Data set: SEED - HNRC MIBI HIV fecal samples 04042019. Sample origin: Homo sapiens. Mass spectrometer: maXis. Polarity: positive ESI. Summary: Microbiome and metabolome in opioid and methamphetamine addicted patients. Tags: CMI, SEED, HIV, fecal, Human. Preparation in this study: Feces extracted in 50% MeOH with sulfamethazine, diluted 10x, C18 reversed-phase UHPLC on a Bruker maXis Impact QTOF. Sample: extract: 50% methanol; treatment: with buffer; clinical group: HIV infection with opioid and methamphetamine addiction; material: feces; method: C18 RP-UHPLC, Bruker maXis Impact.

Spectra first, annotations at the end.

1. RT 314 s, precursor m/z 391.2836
up to 8%: 193.1227 [C12H17O2+] / 131.0866 [C10H11+] / 157.1015 [C12H13+] / 107.0876 / 185.1327 [C14H17+] / 309.2563 / 261.1826 / 247.1677 / 214.1687 / 245.1539 [C16H21O2+] / 175.1483 [C13H19+]
8 to 33%: 213.1625 / 356.2679 / 147.1176 [C11H15+] / 159.1164 [C12H15+] / 145.1019 [C11H13+] / 161.1325 [C12H17+] / 133.1010 [C10H13+] / 199.1477 / 337.2516 / 135.1166 [C10H15+] / 227.1787 / 95.0862 [C7H11+] / 119.0856 [C9H11+] / 105.0708 [C8H9+] / 171.1171 [C13H15+] / 215.1790 [C16H23+]
over 33%: 355.2627 [C24H35O2+ (2 H2O lost)]
2. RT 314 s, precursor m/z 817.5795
up to 8%: 337.2530 [C24H33O+] / 357.2683 / 319.2425 / 245.1526 / 375.2805 / 338.2579 / 391.2847
8 to 33%: 356.2666 / 374.2766
over 33%: 355.2626 [C24H35O2+] / 373.2732 [C24H37O3+]
3. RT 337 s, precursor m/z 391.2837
up to 8%: 185.1331 [C14H17+] / 121.1014 [C9H13+] / 187.1482 [C14H19+] / 227.1434 / 173.1326 [C13H17+] / 131.0858 [C10H11+] / 157.1014 [C12H13+]
8 to 33%: 199.1483 [C15H19+] / 310.2604 / 337.2516 / 215.1791 [C16H23+] / 149.1328 [C11H17+] / 201.1639 [C15H21+] / 213.1637 [C16H21+] / 147.1172 [C11H15+] / 159.1173 [C12H15+] / 227.1790 [C17H23+] / 356.2662 / 161.1328 [C12H17+] / 319.2418 [C24H31+ (H8O4 lost)] / 133.1017 [C10H13+] / 107.0862 [C8H11+] / 119.0860 [C9H11+] / 245.1536 [C16H21O2+] / 146.1054
over 33%: 309.2574 [C23H33+ (CH6O4 lost)] / 145.1016 [C11H13+] / 355.2626 [C24H35O2+ (2 H2O lost)]
4. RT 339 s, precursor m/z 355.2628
8 to 33%: 199.1480 [C15H19+] / 161.1332 [C12H17+] / 107.0864 [C8H11+] / 133.1019 [C10H13+] / 135.1164 [C10H15+] / 119.0857 [C9H11+] / 109.1019 [C8H13+] / 159.1180 [C12H15+] / 201.1637 [C15H21+] / 121.1018 [C9H13+] / 213.1631 / 215.1806 [C16H23+] / 310.2622 / 247.1715 / 185.1315 / 95.0865 [C7H11+] / 105.0704 [C8H9+] / 261.1861 [C17H25O2+ (C7H10 lost)] / 227.1810 [C17H23+] / 146.1050 / 131.0870 [C10H11+] / 211.1476 / 173.1342
over 33%: 145.1016 [C11H13+] / 309.2567 / 149.1329 [C11H17+] / 147.1169 [C11H15+] / 355.2624 [C24H35O2+ precursor]
5. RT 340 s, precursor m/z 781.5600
up to 8%: 357.2747 / 338.2582 / 375.2798 / 215.1790 / 327.2690 / 145.1018 / 319.2429 / 245.1540 / 149.1321 / 259.1680 / 247.1696 / 133.0860 / 311.2650 / 221.1533 / 393.2892 / 328.2710 / 213.1642 / 339.2658 / 201.1641
8 to 33%: 374.2766 / 356.2666 / 337.2521 [C24H33O+] / 310.2609 / 392.2867
over 33%: 373.2735 [C24H37O3+] / 355.2629 [C24H35O2+] / 309.2574 [C23H33+] / 391.2834
6. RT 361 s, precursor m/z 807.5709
up to 8%: 414.2676 / 434.2959 / 417.2879 / 357.2784 / 358.2811
8 to 33%: 416.2840 / 413.2650 / 433.2918
over 33%: 415.2811 [C24H40NaO4+]
7. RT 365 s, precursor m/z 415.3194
up to 8%: 241.1952 [C18H25+] / 287.2004 [C19H27O2+] / 395.2920 / 254.2052 / 123.1163 [C9H15+]
8 to 33%: 398.3126 / 213.1656 [C16H21+] / 159.1168 [C12H15+] / 171.1176 [C13H15+] / 227.1790 / 289.2161 [C19H29O2+] / 147.1172 [C11H15+] / 255.2100 / 85.0283 / 199.1494 [C15H19+] / 119.0848 / 185.1315 / 95.0855 [C7H11+] / 239.1800 [C18H23+] / 133.1020 [C10H13+] / 161.1345 / 93.0705 / 109.1023 [C8H13+] / 107.0853 [C8H11+] / 201.1581 / 121.1029
over 33%: 397.3088 / 145.1014 [C11H13+]
8. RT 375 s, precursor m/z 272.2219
up to 8%: 85.1027 / 81.0717 / 91.0592 / 67.0562 / 71.0869 / 93.0701 / 123.1170 / 183.1749 / 83.0879 / 165.1641
8 to 33%: 95.0866 [C7H11+] / 109.1023 [C8H13+]
over 33%: 90.0557 [C3H8NO2+]
9. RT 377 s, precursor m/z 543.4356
up to 8%: 109.1017 / 95.0864 / 91.0589 / 254.2115 / 274.2274 / 184.1780 / 85.1021 / 165.1639 / 123.1174
8 to 33%: 273.2252 / 183.1746 [C12H23O+]
over 33%: 272.2218 [C15H30NO3+] / 90.0558 [C3H8NO2+]
10. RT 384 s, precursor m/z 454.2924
up to 8%: 155.0112 [C3H8O5P+] / 239.2362 / 283.2824 / 315.2803 / 95.0854 / 98.9850 / 109.1018 / 85.1024 / 393.2420 / 173.0215 / 216.0629 / 257.2483 / 121.0649 / 198.0537
8 to 33%: 314.2771 / 282.2794 [C18H36NO+]
over 33%: 313.2732 [C19H37O3+]
11. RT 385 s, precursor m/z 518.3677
up to 8%: 502.3450 / 122.0689 / 478.7815 / 478.2806 / 221.1395 / 149.0975 [C10H13O+] / 166.0933 / 191.1073 [C12H15O2+]
8 to 33%: 403.2314 / 177.1119 / 147.0809 [C10H11O+] / 501.3412 / 209.1167 / 264.2036 / 220.1780 / 163.1127 [C11H15O+] / 515.2980 / 515.8004 / 307.2245 / 184.0767 [C12H10NO+] / 134.0911 / 135.0814 [C9H11O+]
over 33%: 219.1748 [C15H23O+] / 263.2001 [C17H27O2+] / 133.0864 / 121.0656 [C8H9O+] / 165.0919 [C10H13O2+] / 89.0606
12. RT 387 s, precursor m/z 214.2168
up to 8%: 86.0599 [C4H8NO+] / 130.1237 [C7H16NO+ (C6H12 lost)] / 88.0760 [C4H10NO+] / 196.2091 / 100.0784 / 71.0510 / 158.1540 [C9H20NO+ (C4H8 lost)]
8 to 33%: 102.0916 [C5H12NO+] / 116.1076 [C6H14NO+ (C7H14 lost)]
over 33%: 214.2165 [C13H28NO+ precursor]
13. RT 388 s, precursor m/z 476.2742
up to 8%: 120.9666 / 476.2736 [C21H44NNaO7P+ precursor] / 89.0607 / 353.2673 [C19H38NaO4+] / 176.9930 [C3H7NaO5P+] / 359.1993 / 416.2253 / 308.2971 / 381.1891 / 145.9988 [C2H6NNaO3P+] / 93.0682 / 147.0812 / 220.1807 / 435.2112 / 209.1189 / 171.0645
8 to 33%: 339.2901 / 434.2345 / 415.2201 / 219.1752 / 314.2773 / 121.0671 / 195.0012 / 165.0911 / 133.0858 / 263.1984
over 33%: 433.2319 [C19H39NaO7P+ (C2H5N lost)] / 313.2732 [C19H37O3+]
14. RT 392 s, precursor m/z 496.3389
up to 8%: 185.0767 / 125.0001 [C2H6O4P+] / 313.2739 [C19H37O3+] / 493.3142 / 478.3260 / 86.0972 [C5H12N+] / 258.1098 / 105.1097 / 166.0637 / 494.3199 / 186.0771 / 163.0172
8 to 33%: 104.1077 [C5H14NO+] / 496.3385 [C24H51NO7P+ precursor]
over 33%: 184.0737 [C5H15NO4P+]
15. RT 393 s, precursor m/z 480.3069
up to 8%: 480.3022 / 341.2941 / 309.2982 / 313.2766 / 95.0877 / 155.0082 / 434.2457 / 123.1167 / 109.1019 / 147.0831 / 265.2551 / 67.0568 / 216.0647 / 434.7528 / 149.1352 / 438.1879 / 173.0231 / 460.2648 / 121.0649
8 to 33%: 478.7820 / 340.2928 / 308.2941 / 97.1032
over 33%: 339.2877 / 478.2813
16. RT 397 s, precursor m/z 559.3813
up to 8%: 163.1116 [C11H15O+] / 259.2050 / 447.2568 / 135.0810 [C9H11O+] / 122.0685 / 166.0944 / 321.2412 / 191.1062 / 134.0896 / 87.0448 [C4H7O2+] / 148.0839 / 119.0496 / 159.1170 / 119.0858 / 93.0710 / 221.1376
8 to 33%: 147.0806 [C10H11O+] / 234.1930 / 177.1128 [C8H17O4+] / 278.2190 / 209.1168 [C12H17O3+] / 149.0962 [C10H13O+]
over 33%: 233.1897 [C16H25O+] / 277.2155 / 133.0861 [C6H13O3+] / 121.0650 [C8H9O+] / 89.0605 [C4H9O2+] / 165.0909 [C10H13O2+]
17. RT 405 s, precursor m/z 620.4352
up to 8%: 259.2056 [C18H27O+] / 191.1065 [C12H15O2+] / 163.1122 [C11H15O+] / 134.0904 / 175.0975 [C8H15O4+] / 131.0708 [C6H11O3+] / 211.1333 [C12H19O3+] / 265.1631 / 492.2888
8 to 33%: 121.0653 [C8H9O+] / 620.4346 [C32H62NO10+ precursor] / 278.2197 / 147.0808 [C10H11O+] / 491.2831 / 209.1170 [C12H17O3+] / 321.2422 [C20H33O3+] / 234.1936 / 604.4124 / 149.0966 [C10H13O+] / 540.0049 / 221.1379 [C10H21O5+]
over 33%: 277.2159 [C18H29O2+] / 133.0863 [C6H13O3+] / 233.1900 [C16H25O+] / 89.0607 [C4H9O2+] / 177.1127 [C8H17O4+] / 165.0911 [C10H13O2+] / 603.4088
18. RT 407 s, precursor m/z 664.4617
up to 8%: 131.0704 [C6H11O3+] / 134.0900 / 191.1056 / 163.1113 [C11H15O+] / 265.1642 [C12H25O6+] / 211.1320 / 303.2322 [C20H31O2+] / 322.2440
8 to 33%: 121.0651 [C8H9O+] / 278.2187 / 147.0809 [C10H11O+] / 321.2424 [C20H33O3+] / 648.4360 / 535.3113 [C26H47O11+] / 221.1382 [C10H21O5+] / 234.1940 / 149.0964 [C10H13O+] / 209.1173 [C12H17O3+] / 259.2052 [C18H27O+] / 175.0971 [C8H15O4+]
over 33%: 277.2162 [C18H29O2+] / 133.0865 [C6H13O3+] / 233.1899 [C16H25O+] / 177.1124 [C8H17O4+] / 89.0605 [C4H9O2+] / 664.4601 [C34H66NO11+ precursor] / 647.4349 / 165.0917 [C10H13O2+]
19. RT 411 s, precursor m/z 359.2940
8 to 33%: 163.1487 [C12H19+] / 195.1388 [C12H19O2+] / 133.1016 [C10H13+] / 147.1165 [C11H15+] / 181.1209 / 81.0713 / 177.1266 / 177.1643 [C13H21+] / 93.0710 [C7H9+] / 163.1126 [C11H15O+] / 161.1316 / 189.1636 [C14H21+] / 175.1485 [C13H19+] / 136.1201 / 209.1522 / 323.2707 / 249.1858 [C16H25O2+] / 105.0695 [C8H9+] / 145.1015 [C11H13+] / 235.1698 [C15H23O2+] / 119.0849 [C9H11+]
over 33%: 135.1175 [C10H15+] / 149.1329 [C11H17+] / 121.1014 [C9H13+] / 95.0862 [C7H11+] / 107.0861 [C8H11+] / 109.1019 [C8H13+] / 359.2948 [C24H39O2+ precursor]
20. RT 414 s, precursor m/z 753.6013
up to 8%: 209.1540 [C13H21O2+] / 181.1225 [C11H17O2+] / 342.2884 / 277.2171 [C18H29O2+] / 223.1689 [C14H23O2+] / 245.2263 [C18H29+] / 235.1704 [C15H23O2+] / 109.1015 [C8H13+] / 191.1804 / 217.1948 / 361.3019 / 121.1013 / 205.1588 / 95.0865 / 169.1228 / 151.1117 / 167.1071
8 to 33%: 360.2975 / 341.2831 / 323.2735 [C24H35+] / 195.1386 [C12H19O2+] / 149.1328 [C11H17+] / 163.1480 [C12H19+] / 135.1173 [C10H15+] / 249.1857 [C16H25O2+] / 263.2008 [C17H27O2+] / 177.1645 [C13H21+]
over 33%: 359.2943 [C24H39O2+]
21. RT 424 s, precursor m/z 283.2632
8 to 33%: 111.0805 [C7H11O+] / 125.0966 [C8H13O+] / 139.1127 [C9H15O+] / 177.1636 / 191.1796 / 153.1276 [C10H17O+] / 123.1172 [C9H15+] / 111.1173 [C8H15+] / 247.2420 [C18H31+ (2 H2O lost)] / 83.0503 [C5H7O+] / 67.0555 [C5H7+] / 167.1443 [C11H19O+] / 91.0555 [C7H7+] / 71.0859 [C5H11+]
over 33%: 135.1171 [C10H15+] / 107.0862 [C8H11+] / 121.1018 [C9H13+] / 95.0863 [C7H11+] / 93.0707 [C7H9+] / 149.1328 [C11H17+] / 83.0864 [C6H11+] / 97.1021 [C7H13+] / 97.0658 [C6H9O+] / 81.0709 [C6H9+] / 109.1018 [C8H13+] / 69.0714 / 79.0553 [C6H7+] / 163.1482
22. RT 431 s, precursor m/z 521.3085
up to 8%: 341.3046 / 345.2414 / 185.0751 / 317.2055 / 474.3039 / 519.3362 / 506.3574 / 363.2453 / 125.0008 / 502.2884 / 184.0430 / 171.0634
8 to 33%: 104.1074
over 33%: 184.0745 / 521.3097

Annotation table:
1 (391.2836): C24H40O5, seen as [M+H-H2O]+. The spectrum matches cholic acid, CC(CCC(=O)O)C1CCC2C3C(O)CC4CC(O)CCC4(C)C3CC(O)C12C (MSI level 2). The spectrum does not separate it from CC(CCC(=O)O)C1CCC2(O)C3C(O)CC4CC(O)CCC4(C)C3CCC12C. Compound class: Steroids and steroid derivatives.
2 (817.5795): Best ion formula, uncertain: C48H81O10+.
Candidates for C24H40O5 [2M+H]+, with the chance of each: cholic acid, CC(CCC(=O)O)C1CCC2C3C(O)CC4CC(O)CCC4(C)C3CC(O)C12C 0.30; something else 0.70
3 (391.2837): 12-Ketolithocholic acid, C24H38O4, [M+H]+, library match (level 2). SMILES CC(CCC(=O)O)C1CCC2C3CCC4CC(O)CCC4(C)C3CC(=O)C12C. Belongs to Lipids and lipid-like molecules > Steroids and steroid derivatives.
4 (355.2628): Ion formula C24H35O2+; adduct and structure open. Likely class: Steroids and steroid derivatives. Possibly formed in the source.
5 (781.5600): Ion formula C48H77O8+; adduct and structure open. Likely class: Steroids and steroid derivatives. Estimated probability 1.00.
6 (807.5709): Ion formula C48H80NaO8+; adduct and structure open. Likely class: Steroids and steroid derivatives. Estimated probability 1.00.
7 (415.3194): [M+H-2H2O]+, C27H46O5, CC(CCCC(C)C1CCC2C3C(O)CC4CC(O)CCC4(C)C3CC(O)C12C)C(=O)O, trihydroxycholestanoic acid [level 2]. Compound class: Lipids and lipid-like molecules > Steroids and steroid derivatives.
8 (272.2219): Ion formula C15H30NO3+; adduct and structure open. Likely class: Carboxylic acids and derivatives.
9 (543.4356): Ion formula C30H59N2O6+; adduct and structure open. Likely class: Carboxylic acids and derivatives.
10 (454.2924): [M+H]+ of LPE 16:0, C21H44NO7P (rule-based lipid annotation).
11 (518.3677): C27H52NO8+; most likely C27H48O8 as [M+NH4]+. No structure assigned. Likely class: Benzene and substituted derivatives.
12 (214.2168): C13H28NO+; most likely C13H27NO as [M+H]+. No structure assigned. Likely class: Fatty Acyls.
Candidates for C13H27NO [M+H]+, with the chance of each: N-methyldodecanamide, CCCCCCCCCCCC(=O)NC 0.13; Tridecanamide, CCCCCCCCCCCCC(N)=O 0.06; something else 0.81
13 (476.2742): Tentative: LPE 16:0 (C21H44NO7P, [M+Na]+). (lysophosphatidylethanolamine)
14 (496.3389): LPC 16:0, C24H50NO7P, [M+H]+; lysophosphatidylcholine by its class-specific fragments.
15 (480.3069): Level 3: LPE 18:1 | C23H46NO7P | [M+H]+.
16 (559.3813): C30H55O9+; most likely C30H54O9 as [M+H]+. No structure assigned. Estimated probability 0.93.
Candidates for C30H54O9 [M+H]+, with the chance of each: Anapoe-X-114, CC(C)(C)CC(C)(C)c1ccc(OCCOCCOCCOCCOCCOCCOCCOCCO)cc1 0.38; CCCCCCCCc1ccc(OCCOCCOCCOCCOCCOCCOCCOCCO)cc1 0.15; something else 0.47
17 (620.4352): C32H62NO10+; most likely C32H58O10 as [M+NH4]+. No structure assigned. Likely class: Benzene and substituted derivatives.
Candidates for C32H58O10 [M+NH4]+, with the chance of each: Igepal CA, CC(C)(C)CC(C)(C)c1ccc(OCCOCCOCCOCCOCCOCCOCCOCCOCCO)cc1 0.44; CCCCCCCCc1ccc(OCCOCCOCCOCCOCCOCCOCCOCCOCCO)cc1 0.14; something else 0.42
18 (664.4617): C34H66NO11+; most likely C34H62O11 as [M+NH4]+. No structure assigned.
Candidates for C34H62O11 [M+NH4]+, with the chance of each: Oxtoxynol-10, CC(C)(C)CC(C)(C)c1ccc(OCCOCCOCCOCCOCCOCCOCCOCCOCCOCCO)cc1 0.47; CCCCCCCCc1ccc(OCCOCCOCCOCCOCCOCCOCCOCCOCCOCCO)cc1 0.09; CCCCCC(C)(C)c1ccc(OCCOCCOCCOCCOCCOCCOCCOCCOCCOCCO)cc1 0.03; something else 0.41
19 (359.2940): Ion formula C24H39O2+; adduct and structure open. Likely class: Steroids and steroid derivatives.
20 (753.6013): Ion formula C48H81O6+; adduct and structure open. Likely class: Steroids and steroid derivatives.
21 (283.2632): Ion formula C18H35O2+; adduct and structure open. Likely class: Fatty Acyls.
22 (521.3085): Unassigned.
